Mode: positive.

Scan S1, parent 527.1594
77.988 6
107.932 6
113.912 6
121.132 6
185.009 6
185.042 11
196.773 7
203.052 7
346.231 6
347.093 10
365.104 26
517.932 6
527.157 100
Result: The ion is C18H32NaO16+. Confidence 0.91. Retention time: 18 s.
Peaks:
- m/z 527.157 precursor
- m/z 365.104 C12H22NaO11+
- m/z 347.093 C12H20NaO10+
- m/z 203.052 C6H12NaO6+
- m/z 185.042 C6H10NaO5+

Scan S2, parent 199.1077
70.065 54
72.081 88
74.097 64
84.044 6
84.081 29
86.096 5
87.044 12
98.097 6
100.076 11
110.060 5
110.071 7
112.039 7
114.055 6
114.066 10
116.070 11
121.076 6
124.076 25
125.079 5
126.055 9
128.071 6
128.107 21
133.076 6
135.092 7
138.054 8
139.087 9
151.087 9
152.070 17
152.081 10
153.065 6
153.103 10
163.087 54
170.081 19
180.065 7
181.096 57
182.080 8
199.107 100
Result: The ion is C9H15N2O3+. Confidence 0.99. Retention time: 27 s.
Peaks:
- m/z 199.107 precursor
- m/z 182.080 C9H12NO3+ (NH3 lost)
- m/z 181.096 C9H13N2O2+ (H2O lost)
- m/z 170.081 C8H12NO3+ (CH3N lost)
- m/z 163.087 C9H11N2O+ (2 H2O lost)
- m/z 153.103 C8H13N2O+ (CH2O2 lost)
- m/z 152.070 C8H10NO2+ (CH5NO lost)
- m/z 151.087 C8H11N2O+ (CH4O2 lost)
- m/z 139.087 C7H11N2O+ (C2H4O2 lost)
- m/z 138.054 C7H8NO2+ (C2H7NO lost)
- m/z 135.092 C8H11N2+ (CH2O2 + H2O lost)
- m/z 133.076 C8H9N2+ (CH6O3 lost)
- m/z 128.107 C7H14NO+ (C2HNO2 lost)
- m/z 128.071 C6H10NO2+ (C3H5NO lost)
- m/z 126.055 C6H8NO2+ (C3H7NO lost)
- m/z 124.076 C7H10NO+ (C2H5NO2 lost)
- m/z 121.076 C7H9N2+ (C2H6O3 lost)
- m/z 116.070 C5H10NO2+ (C4H5NO lost)
- m/z 114.055 C5H8NO2+ (C4H7NO lost)
- m/z 112.039 C5H6NO2+ (C4H9NO lost)
- m/z 110.060 C6H8NO+ (C3H7NO2 lost)
- m/z 100.076 C5H10NO+ (C4H5NO2 lost)
- m/z 98.097 C6H12N+
- m/z 87.044 C4H7O2+
- m/z 86.096 C5H12N+
- m/z 84.081 C5H10N+
- m/z 84.044 C4H6NO+
- m/z 74.097 C4H12N+
- m/z 72.081 C4H10N+
- m/z 70.065 C4H8N+

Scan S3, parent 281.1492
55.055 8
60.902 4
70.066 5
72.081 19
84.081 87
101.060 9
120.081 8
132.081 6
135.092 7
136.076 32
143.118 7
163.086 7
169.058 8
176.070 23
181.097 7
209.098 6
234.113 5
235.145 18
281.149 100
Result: C14H21N2O4+; most likely C14H20N2O4 as [M+H]+. No structure assigned. Confidence 0.71. Retention time: 36 s.
Peaks:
- m/z 281.149 precursor
- m/z 235.145 C13H19N2O2+ (CH2O2 lost)
- m/z 234.113 C13H16NO3+ (CH5NO lost)
- m/z 181.097 C9H13N2O2+
- m/z 176.070 C10H10NO2+
- m/z 163.086 C9H11N2O+
- m/z 143.118 C7H15N2O+
- m/z 136.076 C8H10NO+
- m/z 135.092 C8H11N2+
- m/z 132.081 C9H10N+
- m/z 120.081 C8H10N+
- m/z 101.060 C5H9O2+
- m/z 84.081 C5H10N+
- m/z 72.081 C4H10N+
- m/z 70.066 C4H8N+
- m/z 55.055 C4H7+
Possible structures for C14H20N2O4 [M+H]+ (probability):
- 2-(5-aminopentanoylamino)-3-(4-hydroxyphenyl)propanoic acid, NCCCCC(=O)NC(Cc1ccc(O)cc1)C(=O)O: 31%
- Val-Tyr, CC(C)C(N)C(=O)NC(Cc1ccc(O)cc1)C(=O)O: 8%
- not listed: 61%

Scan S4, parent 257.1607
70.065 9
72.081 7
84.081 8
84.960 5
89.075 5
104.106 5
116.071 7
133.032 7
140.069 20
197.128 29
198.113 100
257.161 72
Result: C11H21N4O3+; most likely C11H20N4O3 as [M+H]+. No structure assigned. Confidence 0.95. Retention time: 36 s.
Peaks:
- m/z 257.161 precursor
- m/z 198.113 C10H16NO3+ (CH5N3 lost)
- m/z 197.128 C10H17N2O2+ (CH4N2O lost)
- m/z 140.069 C5H8N4O+•
- m/z 116.071 C5H10NO2+
- m/z 104.106 C5H14NO+
- m/z 84.081 C5H10N+
- m/z 72.081 C4H10N+
- m/z 70.065 C4H8N+
Possible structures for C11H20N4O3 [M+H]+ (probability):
- N=C(N)NCCCCC(=O)N1CCCC1C(=O)O (in silico): 16%
- not listed: 84%

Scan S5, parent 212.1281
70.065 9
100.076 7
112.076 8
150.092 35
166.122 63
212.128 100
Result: The ion is C11H18NO3+. Confidence 0.98. Retention time: 118 s.
Peaks:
- m/z 212.128 precursor
- m/z 166.122 C10H16NO+ (CH2O2 lost)
- m/z 150.092 C9H12NO+ (C2H6O2 lost)
- m/z 112.076 C6H10NO+
- m/z 100.076 C5H10NO+
- m/z 70.065 C4H8N+

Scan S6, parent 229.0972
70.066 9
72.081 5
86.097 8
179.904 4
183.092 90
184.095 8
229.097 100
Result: Ion formula probably C13H13N2O2+. Confidence 0.76. Retention time: 136 s.
Peaks:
- m/z 229.097 precursor
- m/z 183.092 C12H11N2+ (CH2O2 lost)
- m/z 70.066 C4H8N+
Possible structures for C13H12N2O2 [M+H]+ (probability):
- CC1=NC(C(=O)O)Cc2c1[nH]c1ccccc21: 32%
- not listed: 68%

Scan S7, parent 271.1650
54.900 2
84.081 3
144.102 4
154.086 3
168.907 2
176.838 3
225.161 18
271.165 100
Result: C13H23N2O4+; most likely C13H22N2O4 as [M+H]+. No structure assigned. Confidence 0.71. Retention time: 137 s.
Peaks:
- m/z 271.165 precursor
- m/z 225.161 C12H21N2O2+ (CH2O2 lost)
- m/z 154.086 C8H12NO2+
- m/z 144.102 C7H14NO2+
- m/z 84.081 C5H10N+

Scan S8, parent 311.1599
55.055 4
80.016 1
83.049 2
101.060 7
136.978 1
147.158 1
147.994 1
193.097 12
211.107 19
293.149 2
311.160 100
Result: Ion formula probably C15H23N2O5+. Confidence 0.68. Retention time: 138 s.
Peaks:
- m/z 311.160 precursor
- m/z 293.149 C15H21N2O4+ (H2O lost)
- m/z 211.107 C10H15N2O3+
- m/z 193.097 C10H13N2O2+
- m/z 101.060 C5H9O2+
- m/z 83.049 C5H7O+
- m/z 55.055 C4H7+
Possible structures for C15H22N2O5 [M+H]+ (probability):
- 5-[[3-(4-carboxybutoxy)-2-pyridinyl]amino]pentanoic acid, O=C(O)CCCCNc1ncccc1OCCCCC(=O)O: 31%
- O=C(O)CCCCN(CCCCC(=O)O)c1ncccc1O (in silico): 3%
- not listed: 66%

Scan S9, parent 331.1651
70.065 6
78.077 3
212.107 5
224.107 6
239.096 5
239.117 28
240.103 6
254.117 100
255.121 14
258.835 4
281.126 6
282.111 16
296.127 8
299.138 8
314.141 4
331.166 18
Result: C18H23N2O4+; most likely C18H22N2O4 as [M+H]+. No structure assigned. Confidence 0.80. Retention time: 144 s.
Peaks:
- m/z 331.166 precursor
- m/z 299.138 C17H19N2O3+ (CH4O lost)
- m/z 296.127 C18H18NO3+ (H2O + NH3 lost)
- m/z 282.111 C17H16NO3+ (CH7NO lost)
- m/z 254.117 C16H16NO2+ (C2H7NO2 lost)
- m/z 240.103 C15H14NO2+ (C3H9NO2 lost)
- m/z 239.117 C15H15N2O+ (C3H8O3 lost)
- m/z 224.107 C15H14NO+
- m/z 212.107 C14H14NO+
- m/z 70.065 C4H8N+

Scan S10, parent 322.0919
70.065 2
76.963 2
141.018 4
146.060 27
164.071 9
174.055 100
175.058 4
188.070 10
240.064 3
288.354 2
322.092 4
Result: Precursor ion composition C15H16NO7+; no structure assigned. Retention time: 154 s.
Peaks:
- m/z 322.092 precursor
- m/z 188.070 C11H10NO2+
- m/z 174.055 C10H8NO2+
- m/z 164.071 C9H10NO2+
- m/z 146.060 C9H8NO+

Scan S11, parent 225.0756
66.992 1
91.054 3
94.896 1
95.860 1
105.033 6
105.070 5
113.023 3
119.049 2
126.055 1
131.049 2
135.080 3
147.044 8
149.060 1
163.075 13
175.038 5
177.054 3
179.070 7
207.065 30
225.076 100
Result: C11H13O5+; most likely C11H12O5 as [M+H]+. No structure assigned. Confidence 0.97. Retention time: 203 s.
Peaks:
- m/z 225.076 precursor
- m/z 207.065 C11H11O4+ (H2O lost)
- m/z 179.070 C10H11O3+ (CH2O2 lost)
- m/z 177.054 C10H9O3+ (CH4O2 lost)
- m/z 175.038 C10H7O3+ (CH6O2 lost)
- m/z 163.075 C10H11O2+ (CH2O3 lost)
- m/z 149.060 C9H9O2+ (C2H4O3 lost)
- m/z 147.044 C9H7O2+ (C2H6O3 lost)
- m/z 135.080 C9H11O+ (C2H2O4 lost)
- m/z 131.049 C9H7O+ (C2H6O4 lost)
- m/z 119.049 C8H7O+
- m/z 113.023 C5H5O3+
- m/z 105.070 C8H9+
- m/z 105.033 C7H5O+
- m/z 91.054 C7H7+
Possible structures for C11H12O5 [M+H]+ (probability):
- Multiforisin A, CC=Cc1oc(=O)c(CO)c(OC)c1C=O: 27%
- Erinaceolactone F, COc1cc2c(c(O)c1CCO)COC2=O: 13%
- not listed: 60%

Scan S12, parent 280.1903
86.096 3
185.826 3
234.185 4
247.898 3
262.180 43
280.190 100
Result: The ion is C16H26NO3+. Confidence 0.99. Retention time: 208 s.
Peaks:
- m/z 280.190 precursor
- m/z 262.180 C16H24NO2+ (H2O lost)
- m/z 234.185 C15H24NO+ (CH2O2 lost)
- m/z 86.096 C5H12N+
Possible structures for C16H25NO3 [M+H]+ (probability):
- CC1CC(=O)C23CCCN4CCCC2(O)C4(O)CC3C1: 12%
- CC(C)C1C2C(=O)OC1C1(O)N(C)CC3CCC2C31C: 6%
- CC1CC(O)C2(CCCN3CCCC32)C2CC(=O)OC12: 5%
- not listed: 77%

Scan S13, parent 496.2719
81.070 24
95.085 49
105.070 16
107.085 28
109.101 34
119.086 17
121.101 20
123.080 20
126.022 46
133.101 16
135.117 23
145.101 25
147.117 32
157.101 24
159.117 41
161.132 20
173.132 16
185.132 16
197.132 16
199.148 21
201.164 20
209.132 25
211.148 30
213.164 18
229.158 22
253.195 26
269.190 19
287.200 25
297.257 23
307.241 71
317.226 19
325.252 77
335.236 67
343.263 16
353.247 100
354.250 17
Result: The ion is C26H42NO6S+. Class: Steroids and steroid derivatives. Confidence 1.00. Retention time: 224 s.
Peaks:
- m/z 353.247 C24H33O2+
- m/z 343.263 C23H35O2+
- m/z 335.236 C24H31O+
- m/z 325.252 C23H33O+
- m/z 317.226 C24H29+
- m/z 307.241 C23H31+
- m/z 297.257 C22H33+
- m/z 287.200 C19H27O2+
- m/z 269.190 C19H25O+
- m/z 253.195 C19H25+
- m/z 229.158 C16H21O+
- m/z 213.164 C16H21+
- m/z 211.148 C16H19+
- m/z 209.132 C16H17+
- m/z 201.164 C15H21+
- m/z 199.148 C15H19+
- m/z 197.132 C15H17+
- m/z 185.132 C14H17+
- m/z 173.132 C13H17+
- m/z 161.132 C12H17+
- m/z 159.117 C12H15+
- m/z 157.101 C12H13+
- m/z 147.117 C11H15+
- m/z 145.101 C11H13+
- m/z 135.117 C10H15+
- m/z 133.101 C10H13+
- m/z 126.022 C2H8NO3S+
- m/z 123.080 C8H11O+
- m/z 121.101 C9H13+
- m/z 119.086 C9H11+
- m/z 109.101 C8H13+
- m/z 107.085 C8H11+
- m/z 105.070 C8H9+
- m/z 95.085 C7H11+
- m/z 81.070 C6H9+

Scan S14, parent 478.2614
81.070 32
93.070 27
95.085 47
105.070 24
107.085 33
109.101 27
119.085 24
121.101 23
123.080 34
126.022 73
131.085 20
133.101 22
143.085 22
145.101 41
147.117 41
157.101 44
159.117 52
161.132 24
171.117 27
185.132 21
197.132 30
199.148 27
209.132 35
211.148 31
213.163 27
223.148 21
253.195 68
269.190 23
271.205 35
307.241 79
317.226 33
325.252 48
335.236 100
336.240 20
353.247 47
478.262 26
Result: The ion is C26H40NO5S+. Possibly formed in the source. Confidence 1.00. Retention time: 224 s.
Peaks:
- m/z 478.262 precursor
- m/z 353.247 C24H33O2+
- m/z 335.236 C24H31O+
- m/z 325.252 C23H33O+
- m/z 317.226 C24H29+
- m/z 307.241 C23H31+
- m/z 271.205 C19H27O+
- m/z 269.190 C19H25O+
- m/z 253.195 C19H25+
- m/z 223.148 C17H19+
- m/z 213.163 C16H21+
- m/z 211.148 C16H19+
- m/z 209.132 C16H17+
- m/z 199.148 C15H19+
- m/z 197.132 C15H17+
- m/z 185.132 C14H17+
- m/z 171.117 C13H15+
- m/z 161.132 C12H17+
- m/z 159.117 C12H15+
- m/z 157.101 C12H13+
- m/z 147.117 C11H15+
- m/z 145.101 C11H13+
- m/z 143.085 C11H11+
- m/z 133.101 C10H13+
- m/z 131.085 C10H11+
- m/z 126.022 C2H8NO3S+
- m/z 123.080 C8H11O+
- m/z 121.101 C9H13+
- m/z 119.085 C9H11+
- m/z 109.101 C8H13+
- m/z 107.085 C8H11+
- m/z 105.070 C8H9+
- m/z 95.085 C7H11+
- m/z 93.070 C7H9+
- m/z 81.070 C6H9+

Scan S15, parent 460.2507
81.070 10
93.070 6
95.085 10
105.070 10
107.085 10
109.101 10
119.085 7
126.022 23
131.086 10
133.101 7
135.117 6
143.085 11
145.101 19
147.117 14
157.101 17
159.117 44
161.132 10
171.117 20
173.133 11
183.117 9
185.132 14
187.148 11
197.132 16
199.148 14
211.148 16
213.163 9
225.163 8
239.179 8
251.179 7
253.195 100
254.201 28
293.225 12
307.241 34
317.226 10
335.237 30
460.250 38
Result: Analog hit: (((3a,7a,12a)-3,7,12-trihydroxy-24-oxocholan-22-en-24-yl)amino)ethanesulfonic acid | CC(C=CC(=O)NCCS(=O)(=O)O)C1CCC2C3C(O)CC4CC(O)CCC4(C)C3CC(O)C12C | [M+H-2H2O]+ | delta -18.0106 | -H2O. That gives C26H38NO4S+. The scaffold is a hypothesis. Retention time: 224 s.
Peaks:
- m/z 460.250 precursor
- m/z 335.237 C24H31O+
- m/z 317.226 C24H29+
- m/z 307.241 C23H31+
- m/z 293.225 C22H29+
- m/z 253.195 C19H25+
- m/z 251.179 C19H23+
- m/z 239.179 C18H23+
- m/z 225.163 C17H21+
- m/z 213.163 C16H21+
- m/z 211.148 C16H19+
- m/z 199.148 C15H19+
- m/z 197.132 C15H17+
- m/z 187.148 C14H19+
- m/z 185.132 C14H17+
- m/z 183.117 C14H15+
- m/z 173.133 C13H17+
- m/z 171.117 C13H15+
- m/z 161.132 C12H17+
- m/z 159.117 C12H15+
- m/z 157.101 C12H13+
- m/z 147.117 C11H15+
- m/z 145.101 C11H13+
- m/z 143.085 C11H11+
- m/z 131.086 C10H11+
- m/z 126.022 C2H8NO3S+
- m/z 107.085 C8H11+
- m/z 105.070 C8H9+

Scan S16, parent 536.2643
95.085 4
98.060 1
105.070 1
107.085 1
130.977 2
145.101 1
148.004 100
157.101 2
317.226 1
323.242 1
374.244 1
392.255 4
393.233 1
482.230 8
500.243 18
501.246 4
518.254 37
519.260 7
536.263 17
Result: C26H43NNaO7S+; most likely C26H43NO7S as [M+Na]+. No structure assigned. Confidence 0.96. Retention time: 224 s.
Peaks:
- m/z 536.263 precursor
- m/z 518.254 C26H41NNaO6S+ (H2O lost)
Possible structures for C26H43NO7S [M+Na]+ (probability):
- 7-oxo-taurodeoxycholate, CC(CCC(=O)NCCS(=O)(=O)O)C1CCC2C3C(=O)CC4CC(O)CCC4(C)C3CC(O)C12C: 10%
- not listed: 90%

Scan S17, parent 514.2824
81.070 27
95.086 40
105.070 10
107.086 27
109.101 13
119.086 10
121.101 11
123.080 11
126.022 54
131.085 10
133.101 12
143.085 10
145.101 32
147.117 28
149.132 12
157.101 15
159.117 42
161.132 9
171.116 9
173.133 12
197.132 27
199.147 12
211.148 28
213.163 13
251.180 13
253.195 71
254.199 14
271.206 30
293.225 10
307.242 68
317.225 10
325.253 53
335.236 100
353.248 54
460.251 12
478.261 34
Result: C26H44NO7S+; most likely C26H43NO7S as [M+H]+. No structure assigned. Confidence 0.95. Retention time: 225 s.
Peaks:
- m/z 478.261 C26H40NO5S+ (2 H2O lost)
- m/z 460.251 C26H38NO4S+ (3 H2O lost)
- m/z 353.248 C24H33O2+
- m/z 335.236 C24H31O+
- m/z 325.253 C23H33O+
- m/z 317.225 C24H29+
- m/z 307.242 C23H31+
- m/z 271.206 C19H27O+
- m/z 253.195 C19H25+
- m/z 251.180 C19H23+
- m/z 213.163 C16H21+
- m/z 211.148 C16H19+
- m/z 197.132 C15H17+
- m/z 173.133 C13H17+
- m/z 171.116 C13H15+
- m/z 161.132 C12H17+
- m/z 159.117 C12H15+
- m/z 157.101 C12H13+
- m/z 149.132 C11H17+
- m/z 147.117 C11H15+
- m/z 145.101 C11H13+
- m/z 143.085 C11H11+
- m/z 133.101 C10H13+
- m/z 131.085 C10H11+
- m/z 126.022 C2H8NO3S+
- m/z 123.080 C8H11O+
- m/z 121.101 C9H13+
- m/z 119.086 C9H11+
- m/z 109.101 C8H13+
- m/z 107.086 C8H11+
- m/z 105.070 C8H9+
- m/z 95.086 C7H11+
- m/z 81.070 C6H9+
Possible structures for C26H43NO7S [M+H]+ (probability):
- CC(=CCC(=O)NCCS(=O)(=O)O)C1CCC2C3C(O)C(O)C4CC(O)CCC4(C)C3CCC12C (in silico): 20%
- CC(C=CC(=O)NCCS(=O)(=O)O)C1CCC2C3C(O)CC4CC(O)CCC4(C)C3CC(O)C12C (in silico): 3%
- not listed: 77%

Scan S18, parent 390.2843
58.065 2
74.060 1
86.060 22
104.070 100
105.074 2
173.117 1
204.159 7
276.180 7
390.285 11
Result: Formula only (level 4): ion C20H40NO6+; adduct uncertain. Retention time: 231 s.
Peaks:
- m/z 390.285 precursor
- m/z 276.180 C13H26NO5+
- m/z 204.159 C10H22NO3+
- m/z 104.070 C4H10NO2+
- m/z 86.060 C4H8NO+

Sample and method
Organism: Rattus
Instrument: Q Exactive
Preparation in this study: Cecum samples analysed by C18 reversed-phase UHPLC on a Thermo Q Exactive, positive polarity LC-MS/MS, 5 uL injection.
Material: cecum
Method: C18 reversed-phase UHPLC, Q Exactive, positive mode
Dataset: SEED - Rat Cecum
Keywords: SEED, CMI, rat, cecum
Repository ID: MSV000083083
